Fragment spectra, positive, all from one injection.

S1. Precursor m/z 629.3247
TALL (above 50% of base peak): 70.0652 [C4H8N+]
MEDIUM (15-50%): 72.0808 [C4H10N+], 143.1180 [C7H15N2O+], 217.1183 [C9H17N2O4+], 413.2145 [C17H29N6O6+]
SHORT (below 15%): 84.0444 [C4H6NO+], 84.0808 [C5H10N+], 86.0964 [C5H12N+], 87.0553 [C3H7N2O+], 101.0710 [C4H9N2O+], 110.0713 [C5H8N3+], 127.0502 [C5H7N2O2+], 129.1022 [C6H13N2O+], 169.1337 [C9H17N2O+], 171.1129 [C8H15N2O2+], 172.0716 [C6H10N3O3+], 198.0873 [C8H12N3O3+], 243.1091 [C9H15N4O4+], 244.1292 [C10H18N3O4+], 297.1192 [C12H17N4O5+], 396.1877, 629.3254 [C26H45N8O10+ precursor]
Likely formula C26H44N8O10 ([M+H]+, ion C26H45N8O10+). Confidence 0.94. RT 2.1 min.

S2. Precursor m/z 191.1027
TALL (above 50% of base peak): 74.0601 [C3H8NO+], 86.0965 [C5H12N+]
MEDIUM (15-50%): 56.0498 [C3H6N+], 87.0998, 110.0713, 120.0656 [C4H10NO3+ (C3H5NO lost)], 120.0806, 134.1067, 156.0768
SHORT (below 15%): 60.0447 [C2H6NO+], 69.0700 [C5H9+], 70.0653 [C4H8N+], 72.0808 [C4H10N+], 84.0444 [C4H6NO+], 84.0809 [C5H10N+], 88.1029, 102.0551 [C4H8NO2+ (C3H7NO2 lost)], 130.0498 [C5H8NO3+ (C2H7NO lost)], 132.1021 [C6H14NO2+ (CHNO2 lost)], 143.1183, 145.1240, 146.0603
Likely formula C7H14N2O4 ([M+H]+, ion C7H15N2O4+). Class: Carboxylic acids and derivatives. Confidence 0.97. RT 1.0 min.
Candidates for C7H14N2O4 [M+H]+, with the chance of each: alanyl-threonine, CC(N)C(=O)NC(C(=O)O)C(C)O: 17%; H-thr-ala-oh, CC(NC(=O)C(N)C(C)O)C(=O)O: 4%; other: 79%

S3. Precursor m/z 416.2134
TALL (above 50% of base peak): 70.0652 [C4H8N+], 215.1391 [C10H19N2O3+]
MEDIUM (15-50%): 86.0964 [C5H12N+]
SHORT (below 15%): 60.0447 [C2H6NO+], 72.0808 [C4H10N+], 84.0443, 84.0808 [C5H10N+], 110.0713 [C5H8N3+], 115.0502 [C4H7N2O2+], 117.0659, 127.0867 [C6H11N2O+], 129.1022 [C6H13N2O+], 130.0863 [C6H12NO2+], 145.0607 [C5H9N2O3+], 147.0764, 147.1129 [C6H15N2O2+], 155.0816 [C7H11N2O2+], 169.1337, 185.1647, 202.0823, 272.1604 [C12H22N3O4+], 416.2157 [C17H30N5O7+ precursor]
Likely formula C17H29N5O7 ([M+H]+, ion C17H30N5O7+). Confidence 0.99. RT 1.2 min.
Candidates for C17H29N5O7 [M+H]+, with the chance of each: CC(C)C(NC(=O)C1CCCN1C(=O)CNC(=O)CNC(=O)C(N)CO)C(=O)O (in silico): 17%; CC(C)C(NC(=O)C1CCCN1C(=O)CNC(=O)C(CO)NC(=O)CN)C(=O)O (in silico): 5%; other: 78%

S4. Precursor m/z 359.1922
TALL (above 50% of base peak): 70.0652 [C4H8N+], 72.0808 [C4H10N+], 86.0964 [C5H12N+], 116.0706 [C5H10NO2+], 129.1023 [C6H13N2O+], 203.1027 [C8H15N2O4+]
MEDIUM (15-50%): 60.0447 [C2H6NO+], 84.0808 [C5H10N+], 157.0972 [C7H13N2O2+], 215.1390 [C10H19N2O3+], 244.1293 [C10H18N3O4+]
SHORT (below 15%): 84.0445 [C4H6NO+], 130.0500 [C5H8NO3+], 133.0608 [C4H9N2O3+], 147.0764 [C5H11N2O3+], 173.0918 [C7H13N2O3+], 185.0921 [C8H13N2O3+], 185.1652 [C10H21N2O+], 199.1807 [C11H23N2O+], 227.1752 [C12H23N2O2+], 341.1812 [C15H25N4O5+ (H2O lost)], 359.1962 [C15H27N4O6+ precursor]
Likely formula C15H26N4O6 ([M+H]+, ion C15H27N4O6+). Confidence 1.00. RT 1.4 min.

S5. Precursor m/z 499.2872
TALL (above 50% of base peak): 70.0652 [C4H8N+], 72.0808 [C4H10N+]
MEDIUM (15-50%): 86.0964 [C5H12N+], 110.0713 [C5H8N3+], 116.0706 [C5H10NO2+], 143.1179 [C7H15N2O+], 171.1128 [C8H15N2O2+], 196.0605 [C9H10NO4+], 214.1186 [C9H16N3O3+], 230.1136 [C9H16N3O4+]
SHORT (below 15%): 55.0546 [C4H7+], 127.0867 [C6H11N2O+], 169.0971 [C8H13N2O2+], 171.0765 [C7H11N2O3+], 186.1238 [C8H16N3O2+], 187.1078 [C8H15N2O3+], 195.0757 [C9H11N2O3+], 212.1030 [C9H14N3O3+], 213.0869 [C9H13N2O4+], 270.1813 [C13H24N3O3+], 329.1820 [C14H25N4O5+], 384.2245 [C17H30N5O5+]
Likely formula C22H38N6O7 ([M+H]+, ion C22H39N6O7+). Confidence 0.94. RT 2.2 min.
Candidates for C22H38N6O7 [M+H]+, with the chance of each: CC(C)CC(NC(=O)CN)C(=O)NC(C(=O)NC(CC(N)=O)C(=O)N1CCCC1C(=O)O)C(C)C (in silico): 11%; other: 89%

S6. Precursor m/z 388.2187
TALL (above 50% of base peak): 72.0808 [C4H10N+], 84.0444 [C4H6NO+], 86.0964 [C5H12N+]
MEDIUM (15-50%): 70.0652 [C4H8N+], 83.0604 [C4H7N2+], 101.0710 [C4H9N2O+], 128.0818 [C5H10N3O+], 129.0658 [C5H9N2O2+], 132.1019 [C6H14NO2+], 240.0978 [C10H14N3O4+], 370.2085 [C16H28N5O5+ (H2O lost)]
SHORT (below 15%): 84.0808 [C5H10N+], 147.0764 [C5H11N2O3+], 186.1236 [C8H16N3O2+], 197.1286 [C10H17N2O2+], 211.1190 [C9H15N4O2+], 212.1030 [C9H14N3O3+], 214.1189 [C9H16N3O3+], 239.1139 [C10H15N4O3+], 242.1498 [C11H20N3O3+], 243.1337 [C11H19N2O4+], 257.1243 [C10H17N4O4+]
Likely formula C16H29N5O6 ([M+H]+, ion C16H30N5O6+). Class: Polypeptides. Confidence 1.00. RT 1.5 min.
Candidates for C16H29N5O6 [M+H]+, with the chance of each: Gln-Gln-Leu, CC(C)CC(NC(=O)C(CCC(N)=O)NC(=O)C(N)CCC(N)=O)C(=O)O: 43%; Gln-Gln-Ile, CCC(C)C(NC(=O)C(CCC(N)=O)NC(=O)C(N)CCC(N)=O)C(=O)O: 10%; other: 47%

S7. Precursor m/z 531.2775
TALL (above 50% of base peak): 70.0652 [C4H8N+], 72.0808 [C4H10N+], 86.0964 [C5H12N+]
MEDIUM (15-50%): 84.0444 [C4H6NO+], 84.0808 [C5H10N+], 129.1022 [C6H13N2O+]
SHORT (below 15%): 55.0546 [C4H7+], 74.0601 [C3H8NO+], 87.0553 [C3H7N2O+], 101.0710 [C4H9N2O+], 102.0550 [C4H8NO2+], 110.0713 [C5H8N3+], 116.0706 [C5H10NO2+], 130.0499 [C5H8NO3+], 143.1179 [C7H15N2O+], 147.0764 [C5H11N2O3+], 157.0972 [C7H13N2O2+], 171.1129 [C8H15N2O2+], 173.0921 [C7H13N2O3+], 215.1390 [C10H19N2O3+], 288.1552 [C12H22N3O5+], 531.2822 [C22H39N6O9+ precursor]
Composition C22H39N6O9+; not identified further. Another ion of the same compound would help confirm this. Confidence 0.91. RT 2.1 min.

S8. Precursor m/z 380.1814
TALL (above 50% of base peak): 70.0652 [C4H8N+]
MEDIUM (15-50%): 136.0758 [C8H10NO+], 217.1183 [C9H17N2O4+], 380.1819 [C18H26N3O6+ precursor]
SHORT (below 15%): 56.0498, 72.0808 [C4H10N+], 74.0600 [C3H8NO+], 84.0444 [C4H6NO+], 84.0807, 86.0965 [C5H12N+], 91.0542, 110.0712 [C5H8N3+], 116.0707 [C5H10NO2+], 119.0489, 120.0808, 171.1130 [C8H15N2O2+], 182.0814, 199.1079 [C9H15N2O3+], 233.1279 [C13H17N2O2+], 237.1233 [C12H17N2O3+], 261.1237 [C14H17N2O3+], 279.1338 [C14H19N2O4+]
Likely formula C18H25N3O6 ([M+H]+, ion C18H26N3O6+). Confidence 1.00. RT 1.8 min.
Candidates for C18H25N3O6 [M+H]+, with the chance of each: Tyr-Pro-Thr, CC(O)C(NC(=O)C1CCCN1C(=O)C(N)Cc1ccc(O)cc1)C(=O)O: 49%; Thr-Pro-Tyr, CC(O)C(N)C(=O)N1CCCC1C(=O)NC(Cc1ccc(O)cc1)C(=O)O: 4%; other: 47%

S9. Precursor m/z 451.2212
TALL (above 50% of base peak): 70.0652 [C4H8N+]
MEDIUM (15-50%): 56.0498 [C3H6N+], 72.0808 [C4H10N+], 74.0600 [C3H8NO+], 104.0528 [C4H10NS+], 110.0713 [C5H8N3+], 158.0998 [C8H16NS+], 203.1215 [C9H19N2OS+], 221.1132 [C8H17N2O5+], 279.1339
SHORT (below 15%): 61.0109 [C2H5S+], 84.0444 [C4H6NO+], 84.0808 [C5H10N+], 86.0964 [C5H12N+], 120.0655 [C4H10NO3+], 136.0757 [C8H10NO+], 164.1182 [C9H14N3+], 203.1026 [C8H15N2O4+], 209.1396 [C10H17N4O+], 231.1163, 237.1346 [C11H17N4O2+], 332.1635 [C14H26N3O4S+]
Likely formula C18H34N4O7S ([M+H]+, ion C18H35N4O7S+). Confidence 0.98. RT 2.1 min.
Candidates for C18H34N4O7S [M+H]+, with the chance of each: CSCCC(N)C(=O)NC(C(=O)NC(C(=O)NC(C(=O)O)C(C)O)C(C)O)C(C)C (in silico): 21%; other: 79%

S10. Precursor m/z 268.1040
TALL (above 50% of base peak): 152.0566 [C5H6N5O+]
MEDIUM (15-50%): 121.0842
SHORT (below 15%): 70.0652, 73.0285, 84.0807, 86.0963, 99.0441, 110.0348, 110.0712, 117.0546, 120.0808 [C8H10N+], 130.0651, 135.0300 [C5H3N4O+], 136.0618 [C5H6N5+], 137.0458 [C5H5N4O+], 153.0407 [C5H5N4O2+], 155.0427, 169.0581
Likely formula C10H13N5O4 ([M+H]+, ion C10H14N5O4+). Confidence 0.98. RT 0.6 min.
Candidates for C10H13N5O4 [M+H]+, with the chance of each: 2'-Deoxyguanosine, N=c1nc(O)c2ncn(C3CC(O)C(CO)O3)c2[nH]1: 21%; O=c1[nH]c(NC2CC(O)C(CO)O2)nc2nc[nH]c12: 4%; other: 75%

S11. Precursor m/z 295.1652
TALL (above 50% of base peak): 136.0757 [C8H10NO+]
MEDIUM (15-50%): 91.0542 [C7H7+], 119.0492 [C8H7O+], 120.0808 [C8H10N+]
SHORT (below 15%): 70.0652 [C4H8N+], 72.0808 [C4H10N+], 84.0444 [C4H6NO+], 84.0808 [C5H10N+], 86.0964 [C5H12N+], 103.0543, 110.0713, 116.0706, 121.0648 [C8H9O+], 129.1022 [C6H13N2O+], 130.0865 [C6H12NO2+], 132.1019 [C6H14NO2+], 150.0773, 166.0862 [C9H12NO2+], 186.0914, 249.1598 [C14H21N2O2+ (CH2O2 lost)], 278.1382 [C15H20NO4+ (NH3 lost)], 295.1648 [C15H23N2O4+ precursor]
Putatively H-Tyr-Leu-OH (C15H22N2O4, [M+H]+): c1cc(CC(N)C(=O)NC(CC(C)C)C(=O)O)ccc1O Isomers are not excluded. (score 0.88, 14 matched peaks). RT 2.2 min.

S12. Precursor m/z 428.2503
TALL (above 50% of base peak): 70.0652 [C4H8N+], 72.0808 [C4H10N+]
MEDIUM (15-50%): 86.0964 [C5H12N+], 116.0706 [C5H10NO2+], 171.1491 [C9H19N2O+], 195.0762 [C9H11N2O3+], 196.0605 [C9H10NO4+], 199.1441 [C10H19N2O2+], 230.1135 [C9H16N3O4+], 244.1291 [C10H18N3O4+], 313.1871 [C14H25N4O4+]
SHORT (below 15%): 55.0545 [C4H7+], 84.0444 [C4H6NO+], 84.0808 [C5H10N+], 87.0553 [C3H7N2O+], 110.0713 [C5H8N3+], 125.0710 [C6H9N2O+], 129.1022 [C6H13N2O+], 147.0764 [C5H11N2O3+], 171.0763 [C7H11N2O3+], 212.1029 [C9H14N3O3+], 213.0869 [C9H13N2O4+]
Likely formula C19H33N5O6 ([M+H]+, ion C19H34N5O6+). Confidence 0.98. RT 2.1 min.
Candidates for C19H33N5O6 [M+H]+, with the chance of each: CC(C)C(N)C(=O)NC(C(=O)NC(CC(N)=O)C(=O)N1CCCC1C(=O)O)C(C)C (in silico): 20%; other: 80%

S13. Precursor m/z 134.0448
TALL (above 50% of base peak): 74.0237 [C2H4NO2+ (C2H4O2 lost)], 88.0393 [C3H6NO2+ (CH2O2 lost)]
MEDIUM (15-50%): 86.0964
SHORT (below 15%): 56.0498 [C3H6N+ (CH2O4 lost)], 61.0110, 69.0700, 70.0288 [C3H4NO+ (CH2O2 + H2O lost)], 70.0652, 71.0685, 74.0601, 79.0543, 87.0998, 88.0214, 88.0757, 88.0967, 88.1031, 92.0592, 102.0914, 106.0652, 116.0343 [C4H6NO3+ (H2O lost)], 116.0706, 134.0441 [C4H8NO4+ precursor]
Aspartic acid, NC(CC(=O)O)C(=O)O; C4H7NO4, [M+H]+. No standard was run. Class: Carboxylic acids and derivatives. Confidence 0.99. RT 0.7 min.
Candidates for C4H7NO4 [M+H]+, with the chance of each: Aspartic acid, NC(CC(=O)O)C(=O)O: 99%; other: 1%

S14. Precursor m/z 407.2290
TALL (above 50% of base peak): 70.0652 [C4H8N+]
MEDIUM (15-50%): 98.0601 [C5H8NO+], 126.0550 [C6H8NO2+], 213.1234 [C10H17N2O3+], 407.2292 [C20H31N4O5+ precursor]
SHORT (below 15%): 72.0809 [C4H10N+], 83.0604 [C4H7N2+], 84.0444 [C4H6NO+], 86.0964 [C5H12N+], 110.0713, 116.0707 [C5H10NO2+], 130.0652 [C9H8N+], 132.0809 [C9H10N+], 136.0759 [C8H10NO+], 159.0917 [C10H11N2+], 167.1179, 170.0602, 181.0972, 182.0811 [C9H12NO3+], 195.1130 [C10H15N2O2+], 310.1760 [C15H24N3O4+ (C5H7NO lost)], 389.1832
Likely formula C20H30N4O5 ([M+H]+, ion C20H31N4O5+). Confidence 0.96. RT 1.3 min.
Candidates for C20H30N4O5 [M+H]+, with the chance of each: O=C(O)C1CCCN1C(=O)C1CCCN1C(=O)C1CCCN1C(=O)C1CCCN1 (in silico): 22%; O=C(OC(=O)C1CCCN1C(=O)C1CCCN1)C1CCCN1C(=O)C1CCCN1: 3%; other: 75%

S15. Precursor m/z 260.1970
TALL (above 50% of base peak): 84.0808 [C5H10N+], 86.0964 [C5H12N+]
MEDIUM (15-50%): 129.1022 [C6H13N2O+], 130.0863 [C6H12NO2+], 147.1127 [C6H15N2O2+], 260.1969 [C12H26N3O3+ precursor]
SHORT (below 15%): 69.0700 [C5H9+], 70.0652 [C4H8N+], 72.0808 [C4H10N+], 83.0603 [C4H7N2+], 84.0444 [C4H6NO+], 101.0710 [C4H9N2O+], 129.0659, 132.1019 [C6H14NO2+], 136.0756, 143.1180 [C7H15N2O+], 189.1235 [C8H17N2O3+ (C4H9N lost)], 197.1285, 197.1647, 242.1499, 242.1864 [C12H24N3O2+ (H2O lost)], 243.1340
Likely formula C12H25N3O3 ([M+H]+, ion C12H26N3O3+). Confidence 1.00. RT 2.0 min.
Candidates for C12H25N3O3 [M+H]+, with the chance of each: leucyllysine, CC(C)CC(N)C(=O)NC(CCCCN)C(=O)O: 13%; isoleucyl-lysine, CCC(C)C(N)C(=O)NC(CCCCN)C(=O)O: 4%; other: 83%

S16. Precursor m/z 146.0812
TALL (above 50% of base peak): 72.0809 [C4H10N+ (C2H2O3 lost)], 81.0335 [C5H5O+ (CH7NO2 lost)], 86.0600 [C4H8NO+ (C2H4O2 lost)], 128.0706 [C6H10NO2+ (H2O lost)], 146.0812 [C6H12NO3+ precursor]
MEDIUM (15-50%): 56.0499 [C3H6N+ (C3H6O3 lost)], 58.0654 [C3H8N+ (C3H4O3 lost)], 60.0810 [C3H10N+ (C3H2O3 lost)], 72.0444 [C3H6NO+ (C3H6O2 lost)], 74.0602 [C3H8NO+ (C3H4O2 lost)], 80.0495 [C5H6N+ (CH6O3 lost)], 82.0652 [C5H8N+ (CH2O2 + H2O lost)], 83.0492 [C5H7O+ (CH5NO2 lost)], 84.0444 [C4H6NO+ (C2H6O2 lost)], 87.0441 [C4H7O2+ (C2H5NO lost)], 98.0601 [C5H8NO+ (CH4O2 lost)], 100.0756 [C5H10NO+ (CH2O2 lost)], 110.0601 [C6H8NO+ (2 H2O lost)], 111.0440 [C6H7O2+ (H2O + NH3 lost)], 129.0546 [C6H9O3+ (NH3 lost)]
SHORT (below 15%): 55.0546 [C4H7+ (C2H5NO3 lost)], 102.0552 [C4H8NO2+ (C2H4O lost)]
Composition C6H12NO3+; not identified further. Confidence 0.99. RT 0.4 min.

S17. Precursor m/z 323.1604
TALL (above 50% of base peak): 144.0809 [C10H10N+]
MEDIUM (15-50%): 70.0652 [C4H8N+], 72.0809 [C4H10N+], 84.0808 [C5H10N+], 86.0964 [C5H12N+], 305.1496 [C16H21N2O4+ (H2O lost)], 323.1591 [C16H23N2O5+ precursor]
SHORT (below 15%): 56.0499 [C3H6N+], 60.0446 [C2H6NO+], 74.0602 [C3H8NO+], 84.0444 [C4H6NO+], 88.0394, 102.0551, 110.0713, 129.1023 [C6H13N2O+], 132.1021 [C6H14NO2+], 156.0813 [C11H10N+], 174.0762 [C7H12NO4+], 177.0550, 185.1075 [C12H13N2+], 276.1237 [C15H18NO4+ (CH5NO lost)], 288.1230 [C16H18NO4+ (H2O + NH3 lost)]
Likely formula C16H22N2O5 ([M+H]+, ion C16H23N2O5+). Confidence 0.98. RT 2.0 min.

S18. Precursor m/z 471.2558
TALL (above 50% of base peak): 70.0652 [C4H8N+], 72.0808 [C4H10N+], 116.0706 [C5H10NO2+], 143.1180 [C7H15N2O+], 171.1128 [C8H15N2O2+]
MEDIUM (15-50%): 110.0713 [C5H8N3+], 141.0659 [C6H9N2O2+], 186.0874 [C7H12N3O3+], 196.0604 [C9H10NO4+], 230.1136 [C9H16N3O4+], 356.1926 [C15H26N5O5+]
SHORT (below 15%): 84.0445 [C4H6NO+], 84.0808 [C5H10N+], 86.0963 [C5H12N+], 87.0554 [C3H7N2O+], 129.1023 [C6H13N2O+], 171.0769 [C7H11N2O3+], 195.0770 [C9H11N2O3+], 212.1023 [C9H14N3O3+], 242.1492 [C11H20N3O3+], 301.1508 [C12H21N4O5+], 311.1707 [C14H23N4O4+]
Likely formula C20H34N6O7 ([M+H]+, ion C20H35N6O7+). Confidence 1.00. RT 1.5 min.

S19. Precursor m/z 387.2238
TALL (above 50% of base peak): 70.0652 [C4H8N+]
MEDIUM (15-50%): 72.0808 [C4H10N+], 86.0964 [C5H12N+], 116.0706 [C5H10NO2+], 187.1078 [C8H15N2O3+]
SHORT (below 15%): 60.0447 [C2H6NO+], 74.0600 [C3H8NO+], 84.0444 [C4H6NO+], 84.0808 [C5H10N+], 88.0393, 110.0713 [C5H8N3+], 129.1022 [C6H13N2O+], 155.0815, 157.1336 [C8H17N2O+], 173.0922 [C7H13N2O3+], 173.1284, 185.0922, 203.1027 [C8H15N2O4+], 215.1392, 217.1183 [C9H17N2O4+], 272.1601, 387.2283 [C17H31N4O6+ precursor]
Likely formula C17H30N4O6 ([M+H]+, ion C17H31N4O6+). Confidence 0.99. RT 2.1 min.

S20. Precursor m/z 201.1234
TALL (above 50% of base peak): 86.0964 [C5H12N+], 132.1019 [C6H14NO2+ (C3H3NO lost)]
MEDIUM (15-50%): 72.0808 [C4H10N+]
SHORT (below 15%): 55.0546, 60.0446, 69.0700 [C5H9+], 70.0652 [C4H8N+], 84.0445, 84.0808 [C5H10N+], 116.0707 [C5H10NO2+ (C4H7NO lost)], 143.1179 [C7H15N2O+ (C2H2O2 lost)], 157.0752, 157.1335 [C8H17N2O+ (CO2 lost)]
Composition C9H17N2O3+; not identified further. Confidence 0.99. RT 1.4 min.

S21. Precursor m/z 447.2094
TALL (above 50% of base peak): 72.0808 [C4H10N+]
MEDIUM (15-50%): 84.0444 [C4H6NO+], 86.0964 [C5H12N+]
SHORT (below 15%): 55.0545 [C4H7+], 70.0652 [C4H8N+], 84.0808, 88.0392 [C3H6NO2+], 102.0550 [C4H8NO2+], 110.0712 [C5H8N3+], 130.0499, 141.0657 [C6H9N2O2+], 143.1179 [C7H15N2O+], 169.0970, 187.0716 [C7H11N2O4+], 187.1076 [C8H15N2O3+], 201.1235 [C9H17N2O3+], 215.1028 [C9H15N2O4+], 217.0817 [C8H13N2O5+], 233.1131 [C9H17N2O5+], 235.0928 [C8H15N2O6+], 245.0762 [C9H13N2O6+], 259.0918 [C10H15N2O6+]
Likely formula C18H30N4O9 ([M+H]+, ion C18H31N4O9+). Class: Polypeptides. Confidence 0.91. RT 2.0 min.

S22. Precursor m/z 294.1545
TALL (above 50% of base peak): 276.1441 [C12H22NO6+ (H2O lost)]
MEDIUM (15-50%): 84.0808 [C5H10N+], 86.0964 [C5H12N+], 88.0393 [C3H6NO2+], 120.0808 [C8H10N+], 132.1019 [C6H14NO2+], 147.0764, 230.1386 [C11H20NO4+ (CH2O2 + H2O lost)], 258.1336 [C12H20NO5+ (2 H2O lost)]
SHORT (below 15%): 69.0336 [C4H5O+], 72.0808 [C4H10N+], 84.0444 [C4H6NO+], 87.0315, 97.0284 [C5H5O2+], 98.0964 [C6H12N+], 127.0390 [C6H7O3+], 130.0499 [C5H8NO3+], 144.1018 [C7H14NO2+], 150.0583, 206.1183, 212.1280 [C11H18NO3+ (CH6O4 lost)], 248.1494 [C11H22NO5+ (CH2O2 lost)]
Likely formula C12H23NO7 ([M+H]+, ion C12H24NO7+). Confidence 0.91. RT 0.5 min.
Candidates for C12H23NO7 [M+H]+, with the chance of each: CC(C)CC(NC(C=O)C(O)C(O)C(O)CO)C(=O)O: 7%; CC(C)CC(NCC(=O)C(O)C(O)C(O)CO)C(=O)O: 6%; other: 87%

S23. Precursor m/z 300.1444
TALL (above 50% of base peak): 121.0648 [C8H9O+], 282.1337 [C14H20NO5+ (H2O lost)]
MEDIUM (15-50%): 150.0914 [C9H12NO+], 300.1423 [C14H22NO6+ precursor]
SHORT (below 15%): 70.0652 [C4H8N+], 72.0808 [C4H10N+], 84.0445, 84.0808 [C5H10N+], 86.0965 [C5H12N+], 91.0542, 93.0699 [C7H9+], 100.0241, 103.0541, 110.0713, 116.0706, 141.0508, 143.0662, 156.0768, 162.0759, 187.0565, 187.0927, 264.1228
Likely formula C14H21NO6 ([M+H]+, ion C14H22NO6+). Confidence 0.98. RT 0.4 min.

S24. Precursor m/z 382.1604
TALL (above 50% of base peak): 120.0808 [C8H10N+]
MEDIUM (15-50%): 136.0758 [C8H10NO+], 249.1236 [C13H17N2O3+], 277.1185 [C14H17N2O4+]
SHORT (below 15%): 60.0447, 70.0652 [C4H8N+], 72.0808 [C4H10N+], 84.0444 [C4H6NO+], 86.0964 [C5H12N+], 91.0543, 102.0550 [C4H8NO2+], 103.0541, 106.0499 [C3H8NO3+], 110.0714 [C5H8N3+], 119.0491, 156.0769 [C6H10N3O2+], 186.0914, 217.0819 [C8H13N2O5+], 235.1443, 253.1178, 364.1472, 382.1645 [C17H24N3O7+ precursor]
Likely formula C17H23N3O7 ([M+H]+, ion C17H24N3O7+). Confidence 0.98. RT 1.0 min.
Candidates for C17H23N3O7 [M+H]+, with the chance of each: Phe-Glu-Ser, NC(Cc1ccccc1)C(=O)NC(CCC(=O)O)C(=O)NC(CO)C(=O)O: 24%; Glu-Phe-Ser, NC(CCC(=O)O)C(=O)NC(Cc1ccccc1)C(=O)NC(CO)C(=O)O: 10%; other: 66%

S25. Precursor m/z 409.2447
TALL (above 50% of base peak): 70.0652 [C4H8N+]
MEDIUM (15-50%): 98.0601 [C5H8NO+], 126.0550 [C6H8NO2+], 215.1390 [C10H19N2O3+], 312.1917 [C15H26N3O4+ (C5H7NO lost)], 409.2449 [C20H33N4O5+ precursor]
SHORT (below 15%): 72.0808, 84.0444, 84.0808 [C5H10N+], 86.0964, 110.0713, 120.0807, 129.1022, 136.0756, 167.1179, 169.1335, 195.1129 [C10H15N2O2+]
Likely formula C20H32N4O5 ([M+H]+, ion C20H33N4O5+). Class: Polypeptides. Confidence 1.00. RT 2.2 min.
Candidates for C20H32N4O5 [M+H]+, with the chance of each: CC(C)C(NC(=O)C1CCCN1C(=O)C1CCCN1C(=O)C1CCCN1)C(=O)O (in silico): 22%; other: 78%

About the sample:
Organism or sample type: Mus musculus
Acquired on: Q Exactive
Study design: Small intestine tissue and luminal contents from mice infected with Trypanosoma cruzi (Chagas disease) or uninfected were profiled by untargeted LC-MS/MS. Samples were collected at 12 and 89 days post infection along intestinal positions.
This injection: method: C8 reverse phase, positive mode, Q Exactive ddMS2; material: small intestine contents; time: 89 days post infection; treatment: Trypanosoma cruzi infection
Study: Mice GIMap Small-Intestine Positive
Repository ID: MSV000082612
